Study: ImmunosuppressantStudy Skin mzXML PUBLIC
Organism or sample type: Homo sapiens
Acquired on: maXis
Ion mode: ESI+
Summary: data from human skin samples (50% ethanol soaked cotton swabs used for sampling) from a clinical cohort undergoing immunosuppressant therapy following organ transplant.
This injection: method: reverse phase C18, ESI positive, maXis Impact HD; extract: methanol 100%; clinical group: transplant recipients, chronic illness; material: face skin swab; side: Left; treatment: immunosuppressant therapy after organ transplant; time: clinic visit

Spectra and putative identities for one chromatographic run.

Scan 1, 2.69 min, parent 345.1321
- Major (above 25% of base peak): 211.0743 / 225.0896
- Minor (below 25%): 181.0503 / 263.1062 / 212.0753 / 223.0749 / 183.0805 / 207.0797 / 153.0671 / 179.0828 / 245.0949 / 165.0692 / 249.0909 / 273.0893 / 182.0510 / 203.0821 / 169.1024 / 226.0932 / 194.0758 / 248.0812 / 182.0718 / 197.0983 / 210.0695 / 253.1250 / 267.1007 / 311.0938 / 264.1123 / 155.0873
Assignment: Ion C19H21O6+, likely [M+H]+ of C19H20O6; structure open.
Peak assignments: 165.0692 = C13H9+ | 181.0503 = C9H9O4+ | 183.0805 = C13H11O+ | 207.0797 = C15H11O+ | 211.0743 = C14H11O2+ | 223.0749 = C15H11O2+ | 225.0896 = C15H13O2+ | 245.0949 = C18H13O+ | 249.0909 = C17H13O2+ (loss of C2H8O4) | 263.1062 = C18H15O2+ (loss of CH6O4) | 267.1007 = C17H15O3+ (loss of C2H6O3)
Candidates for C19H20O6 [M+H]+, with the chance of each: carpinontriol B, O=C1CCc2ccc(O)c(c2)-c2cc(ccc2O)CC(O)C(O)C1O 0.14 | Carpinontriol A, O=C1CC(O)C(O)Cc2ccc(O)c(c2)-c2cc(ccc2O)CC1O 0.11 | O=C1CC(O)Cc2ccc(O)c(c2)-c2cc(ccc2O)CC(O)C1O 0.05 | other 0.70

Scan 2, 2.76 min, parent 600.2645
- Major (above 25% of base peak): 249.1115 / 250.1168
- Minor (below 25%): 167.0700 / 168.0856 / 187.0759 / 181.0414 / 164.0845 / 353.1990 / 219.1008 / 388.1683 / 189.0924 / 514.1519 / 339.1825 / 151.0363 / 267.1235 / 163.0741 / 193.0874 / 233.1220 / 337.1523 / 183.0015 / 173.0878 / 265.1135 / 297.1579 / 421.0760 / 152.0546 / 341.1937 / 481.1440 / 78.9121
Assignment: Ion C28H42NO13+, likely [M+NH4]+ of C28H38O13; structure open.
Peak assignments: 152.0546 = C4H10NO5+ | 167.0700 = C9H11O3+ | 168.0856 = C5H14NO5+ | 187.0759 = C12H11O2+ | 219.1008 = C13H15O3+ | 249.1115 = C14H17O4+ | 267.1235 = C14H19O5+
Candidates for C28H38O13 [M+NH4]+, with the chance of each: Lyoniresinol 9'-glucoside, COc1cc(C2c3c(cc(OC)c(O)c3OC)CC(CO)C2COC2OC(CO)C(O)C(O)C2O)cc(OC)c1O 0.30 | 5,5'-Dimethoxylariciresinol 4-O-glucoside, COc1cc(CC2COC(c3cc(OC)c(OC4OC(CO)C(O)C(O)C4O)c(OC)c3)C2CO)cc(OC)c1O 0.05 | Lyoniresinol 9-glucoside, COc1cc(C2c3c(cc(OC)c(O)c3OC)CC(COC3OC(CO)C(O)C(O)C3O)C2CO)cc(OC)c1O 0.04 | COc1cc(C2OC(c3cc(OC)c(O)c(OC)c3)C(COC3OC(CO)C(O)C(O)C3O)C2C)cc(OC)c1O (in silico) 0.03 | COc1cc(C2c3cc(OC)c(OC4OC(CO)C(O)C(O)C4O)c(OC)c3CC(CO)C2CO)cc(OC)c1O 0.03 | other 0.55

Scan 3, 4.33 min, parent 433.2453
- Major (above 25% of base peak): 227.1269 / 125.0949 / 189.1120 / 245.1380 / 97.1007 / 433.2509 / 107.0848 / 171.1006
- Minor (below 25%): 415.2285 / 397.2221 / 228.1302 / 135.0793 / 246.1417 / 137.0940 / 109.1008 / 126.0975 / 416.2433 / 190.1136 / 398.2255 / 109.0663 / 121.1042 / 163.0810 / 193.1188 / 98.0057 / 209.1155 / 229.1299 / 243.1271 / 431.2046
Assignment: Tentative composition C21H37O9+.
Peak assignments: 97.1007 = C7H13+ | 107.0848 = C8H11+ | 109.1008 = C8H13+ | 171.1006 = C9H15O3+ | 189.1120 = C9H17O4+ | 227.1269 = C12H19O4+ | 245.1380 = C12H21O5+ | 397.2221 = C21H33O7+ (loss of 2 H2O)

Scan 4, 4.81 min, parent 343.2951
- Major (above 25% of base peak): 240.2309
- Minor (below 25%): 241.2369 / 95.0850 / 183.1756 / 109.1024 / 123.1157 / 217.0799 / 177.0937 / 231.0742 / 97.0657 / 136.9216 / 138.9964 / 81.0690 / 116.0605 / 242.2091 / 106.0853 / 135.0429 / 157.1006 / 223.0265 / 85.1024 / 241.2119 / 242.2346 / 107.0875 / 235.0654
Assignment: Composition C19H39N2O3+; not identified further.
Peak assignments: 81.0690 = C6H9+ | 95.0850 = C7H11+ | 97.0657 = C6H9O+ | 106.0853 = C4H12NO2+ | 157.1006 = C12H13+ | 183.1756 = C12H23O+ | 240.2309 = C15H30NO+

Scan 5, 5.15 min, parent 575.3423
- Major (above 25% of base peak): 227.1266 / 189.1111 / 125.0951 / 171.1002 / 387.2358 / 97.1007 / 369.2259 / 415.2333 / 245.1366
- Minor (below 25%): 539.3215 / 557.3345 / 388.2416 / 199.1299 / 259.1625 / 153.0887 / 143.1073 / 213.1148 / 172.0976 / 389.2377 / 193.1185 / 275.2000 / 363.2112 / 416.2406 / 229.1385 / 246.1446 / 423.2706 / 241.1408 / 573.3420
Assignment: Ion C29H51O11+, likely [M+H]+ of C29H50O11; structure open.
Peak assignments: 97.1007 = C7H13+ | 125.0951 = C8H13O+ | 143.1073 = C8H15O2+ | 189.1111 = C9H17O4+ | 227.1266 = C12H19O4+ | 275.2000 = C18H27O2+ | 369.2259 = C20H33O6+ | 387.2358 = C20H35O7+ | 415.2333 = C21H35O8+ | 416.2406 = C21H36O8+• | 539.3215 = C29H47O9+ (loss of 2 H2O) | 557.3345 = C29H49O10+ (loss of H2O)

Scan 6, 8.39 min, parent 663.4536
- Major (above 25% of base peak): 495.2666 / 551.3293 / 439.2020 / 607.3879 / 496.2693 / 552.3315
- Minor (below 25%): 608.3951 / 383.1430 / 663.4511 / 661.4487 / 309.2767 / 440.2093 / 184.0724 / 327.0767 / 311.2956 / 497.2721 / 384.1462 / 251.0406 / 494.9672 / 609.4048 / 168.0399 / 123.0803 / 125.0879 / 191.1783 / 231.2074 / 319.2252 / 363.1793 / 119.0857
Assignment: Level 3: C42H63O4P | [M+H]+ | Tris(2,4-di-tert-butylphenyl)phosphate or isomer | c1cc(C(C)(C)C)cc(C(C)(C)C)c1OP(=O)(Oc1ccc(C(C)(C)C)cc1C(C)(C)C)Oc1ccc(C(C)(C)C)cc1C(C)(C)C.
Peak assignments: 327.0767 = C18H16O4P+ | 383.1430 = C22H24O4P+ | 439.2020 = C26H32O4P+ | 440.2093 = C26H33O4P+• | 495.2666 = C30H40O4P+ | 551.3293 = C34H48O4P+ | 607.3879 = C38H56O4P+ (loss of C4H8) | 663.4511 = precursor

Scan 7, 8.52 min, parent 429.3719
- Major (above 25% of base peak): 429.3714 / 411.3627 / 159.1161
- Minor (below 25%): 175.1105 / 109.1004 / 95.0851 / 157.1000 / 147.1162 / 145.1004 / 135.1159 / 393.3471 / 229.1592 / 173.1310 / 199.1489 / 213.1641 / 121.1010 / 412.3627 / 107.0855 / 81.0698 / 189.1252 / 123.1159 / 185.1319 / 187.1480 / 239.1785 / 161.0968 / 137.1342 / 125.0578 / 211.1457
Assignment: Composition C29H49O2+; not identified further.
Peak assignments: 81.0698 = C6H9+ | 95.0851 = C7H11+ | 107.0855 = C8H11+ | 109.1004 = C8H13+ | 121.1010 = C9H13+ | 123.1159 = C9H15+ | 135.1159 = C10H15+ | 145.1004 = C11H13+ | 147.1162 = C11H15+ | 159.1161 = C12H15+ | 161.0968 = C11H13O+ | 185.1319 = C14H17+ | 187.1480 = C14H19+ | 199.1489 = C15H19+ | 213.1641 = C16H21+ | 229.1592 = C16H21O+ | 411.3627 = C29H47O+ (loss of H2O) | 429.3714 = precursor
Candidates for C29H48O2 [M+H]+, with the chance of each: 6alpha-hydroxystigmast-4-en-3-one, CCC(CCC(C)C1CCC2C3CC(O)C4=CC(=O)CCC4(C)C3CCC12C)C(C)C 0.08 | CCC(CCC(C)C1CCC2C3C(=O)C=C4CC(O)CCC4(C)C3CCC12C)C(C)C 0.07 | CCC(CCC(C)C1CCC2C3C(C=O)=C4CC(O)CCC4(C)C3CCC12C)C(C)C 0.05 | 1alpha-Hydroxyvitamin D5, C=C1C(=CC=C2CCCC3(C)C2CCC3C(C)CCC(CC)C(C)C)CC(O)CC1O 0.04 | other 0.76
